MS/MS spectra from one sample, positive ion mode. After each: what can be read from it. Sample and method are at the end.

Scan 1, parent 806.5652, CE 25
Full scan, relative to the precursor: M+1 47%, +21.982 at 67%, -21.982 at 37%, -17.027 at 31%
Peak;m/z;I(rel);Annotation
1;86.0966;6;C5H12N+
2;124.9995;2;
3;146.9814;3;
4;184.0727;100;C5H15NO4P+
5;623.5042;3;
6;747.4935;3;
7;806.5671;7;C46H81NO8P+ (precursor)
What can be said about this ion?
C46H81NO8P+; most likely C46H80NO8P as [M+H]+. No structure assigned. Likely class: Glycerophospholipids. Estimated probability 0.93. It comes off at 249 s.

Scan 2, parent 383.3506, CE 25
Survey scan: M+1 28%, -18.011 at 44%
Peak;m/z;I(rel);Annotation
1;81.0701;9;C6H9+
2;95.0857;3;
3;109.1012;100;C8H13+
4;127.1116;7;C8H15O+
5;157.1007;3;
6;301.2329;5;
Identity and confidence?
Composition C24H47O3+; not identified further. Estimated probability 1.00. It comes off at 252 s.

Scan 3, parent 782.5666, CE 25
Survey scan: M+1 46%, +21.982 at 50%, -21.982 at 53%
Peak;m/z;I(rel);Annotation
1;86.0968;8;C5H12N+
2;124.9997;3;
3;146.9814;16;C2H5NaO4P+
4;184.0729;100;
5;577.5170;7;C35H70NaO4+
6;599.4987;16;
7;723.4927;11;C39H73NaO8P+ (C3H9N lost)
8;782.5692;18;C42H82NNaO8P+ (precursor)
Which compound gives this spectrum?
Composition C42H82NNaO8P+; not identified further. Likely class: Glycerophospholipids. Estimated probability 0.97. It comes off at 258 s.

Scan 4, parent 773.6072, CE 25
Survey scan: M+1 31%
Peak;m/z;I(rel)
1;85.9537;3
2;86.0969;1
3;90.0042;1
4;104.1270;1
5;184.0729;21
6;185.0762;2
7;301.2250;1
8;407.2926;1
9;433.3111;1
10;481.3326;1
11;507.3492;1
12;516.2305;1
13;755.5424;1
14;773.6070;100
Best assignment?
No annotation. It comes off at 259 s.

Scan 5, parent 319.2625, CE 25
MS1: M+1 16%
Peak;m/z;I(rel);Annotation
1;81.0702;11;
2;93.0701;10;C7H9+
3;95.0857;12;C7H11+
4;105.0698;6;C8H9+
5;107.0856;10;C8H11+
6;109.1013;8;C8H13+
7;119.0855;9;C9H11+
8;121.1011;21;C9H13+
9;135.0804;7;C9H11O+
10;135.1169;13;C10H15+
11;147.1167;7;C11H15+
12;163.1479;12;C12H19+
13;171.1161;7;C13H15+
14;175.1119;5;C12H15O+
15;175.1479;7;C13H19+
16;177.1640;10;C13H21+
17;189.1634;7;C14H21+
18;191.1785;9;
19;203.1426;8;C14H19O+
20;203.1790;10;C15H23+
21;221.1533;8;C14H21O2+ (C7H14 lost)
22;235.1683;11;
23;245.2260;15;C18H29+ (C3H6O2 lost)
24;259.2412;5;
25;269.2260;14;C20H29+ (CH6O2 lost)
26;287.2368;31;C20H31O+ (CH4O lost)
27;301.2181;9;
28;319.2625;100;C21H35O2+ (precursor)
What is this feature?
Lipid FA 20:4 methyl ester (C21H34O2, [M+H]+), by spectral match. It comes off at 260 s.

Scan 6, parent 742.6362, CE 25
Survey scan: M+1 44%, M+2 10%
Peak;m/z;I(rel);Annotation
1;81.0703;3;
2;83.0860;3;
3;85.1016;3;
4;95.0859;5;C7H11+
5;97.1015;4;
6;101.0407;10;
7;109.1014;4;
8;111.1166;2;
9;123.1168;2;
10;156.0697;2;
11;157.0663;24;
12;175.0767;5;
13;184.0730;2;
14;267.2675;4;
15;341.3041;21;C21H41O3+
16;385.3111;5;C26H41O2+
17;440.3403;4;
18;441.3376;100;C29H45O3+
19;607.5654;14;C39H75O4+
20;707.5988;40;C47H79O4+ (H2O + NH3 lost)
Best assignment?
diacylglycerol; DG 18:0_26:6; C47H80O5; [M+NH4]+. It comes off at 262 s.

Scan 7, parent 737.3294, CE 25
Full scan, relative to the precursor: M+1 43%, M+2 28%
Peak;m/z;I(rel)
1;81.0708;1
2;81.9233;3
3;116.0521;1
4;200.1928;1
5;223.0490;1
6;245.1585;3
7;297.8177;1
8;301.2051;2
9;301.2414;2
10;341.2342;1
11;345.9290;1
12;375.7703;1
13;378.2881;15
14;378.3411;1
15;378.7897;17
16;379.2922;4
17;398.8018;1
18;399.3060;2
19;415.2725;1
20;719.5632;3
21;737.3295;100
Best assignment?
Not annotated. It comes off at 268 s.

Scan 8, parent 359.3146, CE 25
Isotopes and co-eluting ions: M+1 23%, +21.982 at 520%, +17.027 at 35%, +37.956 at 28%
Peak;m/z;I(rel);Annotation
1;81.0703;25;C6H9+
2;83.0858;25;C6H11+
3;85.1016;34;C6H13+
4;95.0858;54;C7H11+
5;97.1016;26;C7H13+
6;109.1012;32;C8H13+
7;111.1164;15;C8H15+
8;116.0527;8;
9;123.1170;15;C9H15+
10;137.1329;9;C10H17+
11;169.9298;6;
12;249.2563;7;
13;267.2679;15;C18H35O+ (C3H8O3 lost)
14;285.2799;6;C18H37O2+ (C3H6O2 lost)
15;301.2085;12;
16;301.2477;9;
17;341.3044;100;C21H41O3+ (H2O lost)
18;341.3533;10;
19;359.3160;9;C21H43O4+ (precursor)
What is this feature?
C21H42O4, [M+H]+: MG 18:0 or an isomer (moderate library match). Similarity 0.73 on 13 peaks. It comes off at 268 s.

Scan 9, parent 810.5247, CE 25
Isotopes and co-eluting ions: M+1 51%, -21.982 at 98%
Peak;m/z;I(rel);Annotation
1;86.0968;17;C5H12N+
2;146.9816;11;C2H5NaO4P+
3;184.0729;100;
4;301.2396;4;
5;605.5554;2;
6;627.4565;86;C39H64O4P+
7;751.4467;52;
8;810.5252;17;C42H78NNaO10P+ (precursor)
What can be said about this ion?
Composition C42H78NNaO10P+; not identified further. Another ion of the same compound would help confirm this. Estimated probability 0.97. It comes off at 278 s.

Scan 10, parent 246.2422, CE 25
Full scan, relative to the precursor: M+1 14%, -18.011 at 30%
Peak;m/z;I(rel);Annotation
1;171.0935;1;
2;183.0092;1;
3;228.2316;2;C14H30NO+ (H2O lost)
4;246.2426;100;C14H32NO2+ (precursor)
What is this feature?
Composition C14H32NO2+; not identified further. Estimated probability 0.95. It comes off at 279 s.

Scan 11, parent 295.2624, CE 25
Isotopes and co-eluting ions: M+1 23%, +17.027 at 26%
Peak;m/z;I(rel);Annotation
1;81.0704;26;C6H9+
2;83.0859;27;C6H11+
3;93.0701;11;C7H9+
4;95.0859;33;C7H11+
5;97.1013;30;C7H13+
6;107.0855;11;C8H11+
7;109.1015;24;C8H13+
8;111.1168;16;C8H15+
9;119.0856;13;C9H11+
10;121.1009;21;C9H13+
11;123.1164;21;C9H15+
12;133.1009;19;C10H13+
13;135.1166;19;C10H15+
14;137.0960;14;C9H13O+
15;147.1165;19;C11H15+
16;149.1323;19;C11H17+
17;151.1113;11;C10H15O+
18;161.1320;20;C12H17+
19;163.1480;15;C12H19+
20;165.1271;9;C11H17O+
21;175.1479;18;
22;179.1424;10;C12H19O+
23;179.1793;9;C13H23+
24;189.1633;12;
25;221.2248;16;
26;245.2258;100;C18H29+ (CH6O2 lost)
27;263.2362;78;C18H31O+ (CH4O lost)
28;277.2159;15;
Identity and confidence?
Composition C19H35O2+; not identified further. Estimated probability 1.00. It comes off at 280 s.

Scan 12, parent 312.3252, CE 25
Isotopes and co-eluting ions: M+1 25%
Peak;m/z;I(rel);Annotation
1;256.2627;100;C16H34NO+ (C4H8 lost)
2;312.3250;71;C20H42NO+ (precursor)
Best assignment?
Composition C20H42NO+; not identified further. Estimated probability 0.98. It comes off at 280 s.
Candidates for C20H41NO [M+H]+, with the chance of each: N-tert-butylhexadecanamide, CCCCCCCCCCCCCCCC(=O)NC(C)(C)C (16%); N-butylhexadecanamide, CCCCCCCCCCCCCCCC(=O)NCCCC (11%); Palmitamide, N-isobutyl-, CCCCCCCCCCCCCCCC(=O)NCC(C)C (7%); something else (66%)

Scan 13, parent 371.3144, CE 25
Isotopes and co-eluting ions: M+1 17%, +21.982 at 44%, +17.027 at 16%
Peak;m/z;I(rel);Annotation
1;79.0520;6;
2;89.0598;6;
3;101.0601;37;C5H9O2+
4;111.0442;42;C6H7O2+
5;129.0545;91;C6H9O3+
6;133.0851;8;
7;147.0650;100;C6H11O4+
8;168.0685;6;
9;228.8651;9;
10;268.2622;7;
11;298.1298;6;
12;301.2159;9;
What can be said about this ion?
C22H43O4+; most likely C22H42O4 as [M+H]+. No structure assigned. Estimated probability 0.96. It comes off at 282 s.
Candidates for C22H42O4 [M+H]+, with the chance of each: Di(2-ethylhexyl) adipate, CCCCC(CC)COC(=O)CCCCC(=O)OCC(CC)CCCC (30%); bis(2,2,4-trimethylpentyl) hexanedioate, CC(C)CC(C)(C)COC(=O)CCCCC(=O)OCC(C)(C)CC(C)C (5%); Dioctyl adipate, CCCCCCCCOC(=O)CCCCC(=O)OCCCCCCCC (4%); something else (61%)

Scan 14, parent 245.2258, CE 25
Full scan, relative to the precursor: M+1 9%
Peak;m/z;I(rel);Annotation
1;81.0701;8;C6H9+
2;91.0545;6;C7H7+
3;93.0698;6;C7H9+
4;95.0858;7;C7H11+
5;105.0698;7;C8H9+
6;107.0853;5;C8H11+
7;109.1011;5;C8H13+
8;110.9373;3;
9;119.0852;9;C9H11+
10;121.1010;10;C9H13+
11;123.1167;3;C9H15+
12;125.0959;5;
13;125.9245;4;
14;133.1009;17;C10H13+
15;135.1161;5;C10H15+
16;137.1326;3;C10H17+
17;147.1165;13;C11H15+ (C7H14 lost)
18;149.1323;9;C11H17+ (C7H12 lost)
19;151.1473;3;
20;161.1323;17;C12H17+ (C6H12 lost)
21;163.1476;10;C12H19+ (C6H10 lost)
22;175.1474;10;C13H19+ (C5H10 lost)
23;189.1111;6;
24;189.1641;4;C14H21+ (C4H8 lost)
25;240.1885;3;
26;245.2258;100;C18H29+ (precursor)
What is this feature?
Composition C18H29+; not identified further. Estimated probability 1.00. It comes off at 282 s.
Candidates for C18H30O [M+H-H2O]+, with the chance of each: octadeca-7,9,12,15-tetraen-6-ol, CCC=CCC=CCC=CC=CC(O)CCCCC (26%); octadeca-3,6,10,12-tetraen-9-ol, CCC=CCC=CCC(O)C=CC=CCCCCC (6%); octadeca-4,6,9,12-tetraen-3-ol, CCCCCC=CCC=CCC=CC=CC(O)CC (4%); something else (64%)

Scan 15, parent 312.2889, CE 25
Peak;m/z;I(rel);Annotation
1;81.0700;4;
2;83.0863;4;C6H11+
3;87.9111;4;
4;95.0856;6;C7H11+
5;109.1014;3;
6;133.1008;4;C10H13+
7;168.0608;5;
8;226.7686;13;
9;245.2254;6;
10;256.2631;100;C16H34NO+ (C3H4O lost)
11;301.2331;8;
What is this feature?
Composition C19H38NO2+; not identified further. Estimated probability 0.99. It comes off at 286 s.

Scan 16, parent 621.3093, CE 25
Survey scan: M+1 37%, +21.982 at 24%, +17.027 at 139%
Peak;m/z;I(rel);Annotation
1;147.1164;3;
2;159.0801;4;C11H11O+
3;193.0409;3;
4;213.1631;5;C16H21+
5;215.1426;12;C15H19O+
6;223.0513;33;C11H12O3P+
7;241.0618;5;C11H14O4P+
8;241.1942;3;
9;243.1739;4;C17H23O+
10;271.2048;22;C19H27O+
11;279.1136;32;
12;297.1237;4;
13;335.1758;22;C12H33O6P2+
14;377.0905;3;
15;397.0593;7;C17H19O7P2+
16;433.1530;13;C19H31O7P2+
17;453.1215;38;C21H27O7P2+
18;509.1839;100;C25H35O7P2+
19;565.2465;21;C29H43O7P2+ (C4H8 lost)
20;621.3092;74;C33H51O7P2+ (precursor)
Best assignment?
C33H51O7P2+; most likely C33H50O7P2 as [M+H]+. No structure assigned. Estimated probability 0.96. It comes off at 292 s.
Candidates for C33H50O7P2 [M+H]+, with the chance of each: CC(C)(C)c1ccc(OP2OCC3(CO2)COP(=O)(Oc2ccc(C(C)(C)C)cc2C(C)(C)C)OC3)c(C(C)(C)C)c1 (30%); CC(C)(C)c1ccc(OP2(=O)OCC3(CO2)COP(=O)(c2ccc(C(C)(C)C)cc2C(C)(C)C)OC3)c(C(C)(C)C)c1 (in silico) (4%); something else (66%)

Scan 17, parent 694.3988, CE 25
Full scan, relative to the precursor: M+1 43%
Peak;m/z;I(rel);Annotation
1;99.0786;13;
2;126.0054;15;
3;156.9087;16;
4;301.2333;19;C21H30F+
5;509.1839;24;C27H22FN8O2+
6;516.3586;16;
7;621.3095;100;C35H38FN8O2+ (C4H11N lost)
Annotation?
Ion C39H49FN9O2+; neutral C39H48FN9O2, RDBE 20; structure open. It comes off at 293 s.

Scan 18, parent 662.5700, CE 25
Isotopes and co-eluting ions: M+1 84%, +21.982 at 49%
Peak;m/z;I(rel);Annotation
1;85.1015;8;C6H13+
2;95.0861;8;C7H11+
3;102.1278;13;
4;109.1010;6;C8H13+
5;110.1423;6;
6;110.9036;9;
7;129.0546;6;C6H9O3+
8;144.9048;8;
9;203.1791;10;C15H23+
10;269.2255;17;C20H29+
11;279.1138;8;
12;287.2355;17;
13;301.2343;17;
14;341.3043;100;C21H41O3+
15;361.2737;10;C23H37O3+
16;446.1926;6;
17;453.1216;11;
18;509.1833;27;
19;565.2432;16;
20;621.3027;7;
21;627.5306;18;
What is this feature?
C41H76NO5+; most likely C41H72O5 as [M+NH4]+. No structure assigned. Estimated probability 0.99. It comes off at 295 s.

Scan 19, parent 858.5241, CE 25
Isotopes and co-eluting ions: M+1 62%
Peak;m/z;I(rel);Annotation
1;91.0541;9;C7H7+
2;93.0702;8;C7H9+
3;95.0858;7;C7H11+
4;107.0854;8;C8H11+
5;184.0728;100;C5H15NO4P+
6;197.2334;7;
7;264.2193;7;
8;301.2293;28;
9;344.7800;8;
10;354.6800;6;
11;359.2572;66;C23H35O3+
12;385.2727;94;
13;447.4385;8;
14;561.4898;7;C36H65O4+
15;649.9173;8;
Best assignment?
C48H77NO10P+; most likely C48H76NO10P as [M+H]+. No structure assigned. Estimated probability 0.93. It comes off at 300 s.

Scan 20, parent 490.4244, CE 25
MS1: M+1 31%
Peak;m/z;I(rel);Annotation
1;165.0906;100;C10H13O2+
2;361.1909;4;
3;417.2540;3;
4;429.3704;5;
5;473.3220;3;
Identity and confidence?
Composition C31H56NO3+; not identified further. Estimated probability 0.96. It comes off at 304 s.

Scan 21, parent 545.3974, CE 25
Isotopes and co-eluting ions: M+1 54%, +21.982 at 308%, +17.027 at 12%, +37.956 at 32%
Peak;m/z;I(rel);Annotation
1;102.0372;4;
2;114.0369;5;C5H8NS+
3;131.0636;5;C5H11N2S+
4;132.0476;11;C5H10NOS+
5;149.0740;56;C5H13N2OS+
6;159.0584;4;
7;184.0730;19;C9H12O4+•
8;185.0764;5;
9;227.0262;2;
10;261.1265;11;C11H21N2O3S+
11;267.2682;9;C18H35O+
12;296.2952;4;C19H38NO+
13;301.2403;2;
14;338.3043;73;C21H40NO2+
15;344.2954;2;
16;415.2693;2;
17;415.3344;100;
18;415.3889;2;
19;486.2648;2;
20;527.2960;2;
21;527.3871;67;C29H55N2O4S+ (H2O lost)
Best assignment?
C29H57N2O5S+; most likely C29H56N2O5S as [M+H]+. No structure assigned. Estimated probability 0.91. It comes off at 304 s.
Candidates for C29H56N2O5S [M+H]+, with the chance of each: CCCCCCCCCCCCCCCCCC(=O)SCCNC(=O)CCNC(=O)C(O)C(C)(C)CO (in silico) (17%); something else (83%)

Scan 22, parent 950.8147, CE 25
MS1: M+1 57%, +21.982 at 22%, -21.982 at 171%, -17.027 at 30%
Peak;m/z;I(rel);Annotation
1;93.9507;18;
2;168.0650;22;C8H10NO3+
3;199.0434;19;
4;259.1687;100;C17H23O2+
5;260.1719;18;
6;301.2148;32;C18H30NaO2+
7;301.2473;22;
8;337.2731;20;
9;363.2884;26;
10;562.6185;22;
Best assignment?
Composition C59H109NNaO6+; not identified further. Another ion of the same compound would help confirm this. Estimated probability 0.96. It comes off at 310 s.

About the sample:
Organism or sample type: Mus musculus
Acquired on: Thermo Q Exactive Plus Orbitrap
Sample metadata: material: liver; treatment: 24 h fasting, no NAC; method: positive mode, reversed phase C18; genotype: wild type; chromatography: Reversed phase; ACQUITY UPLC CSH C18 (100 x 2.1mm,1.7um)
Project: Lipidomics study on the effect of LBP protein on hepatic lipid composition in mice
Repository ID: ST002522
